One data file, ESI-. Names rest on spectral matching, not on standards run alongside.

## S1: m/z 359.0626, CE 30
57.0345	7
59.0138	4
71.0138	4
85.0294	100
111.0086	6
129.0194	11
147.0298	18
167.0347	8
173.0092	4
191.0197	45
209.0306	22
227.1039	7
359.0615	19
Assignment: Assigned ions: 209.0306 C6H9O8-, 191.0197 C6H7O7-, 85.0294 C4H5O2-. Likely formula C14H16O11 ([M-H]-, ion C14H15O11-). Likely class: Organooxygen compounds. (p = 0.99). Eluted at 4.3 min.
Ranked candidates for C14H16O11 [M-H]-: COc1cc(C(=O)OC(C(=O)O)C(O)C(O)C(O)C(=O)O)ccc1O (in silico): 0.19; something else: 0.81

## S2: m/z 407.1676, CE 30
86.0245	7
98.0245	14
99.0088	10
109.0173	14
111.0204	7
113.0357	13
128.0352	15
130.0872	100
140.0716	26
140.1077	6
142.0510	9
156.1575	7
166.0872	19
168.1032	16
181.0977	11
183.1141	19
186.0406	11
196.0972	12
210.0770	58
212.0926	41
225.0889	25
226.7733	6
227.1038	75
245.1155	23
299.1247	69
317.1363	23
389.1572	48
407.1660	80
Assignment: Tentative composition C16H27N2O10-. Likely class: Carboxylic acids and derivatives. (p = 0.61). Eluted at 4.3 min.

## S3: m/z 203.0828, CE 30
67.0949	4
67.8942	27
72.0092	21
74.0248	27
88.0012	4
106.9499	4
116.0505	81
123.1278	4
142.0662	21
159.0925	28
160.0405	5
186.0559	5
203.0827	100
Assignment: Tryptophan, C11H12N2O2, [M-H]-, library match (level 2). SMILES NC(Cc1c[nH]c2ccccc12)C(=O)O No standard was run, so an isomer is possible. Class: Organoheterocyclic compounds > Indoles and derivatives. Eluted at 4.2 min.

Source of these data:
Instrument: Thermo Scientific Q Exactive Plus
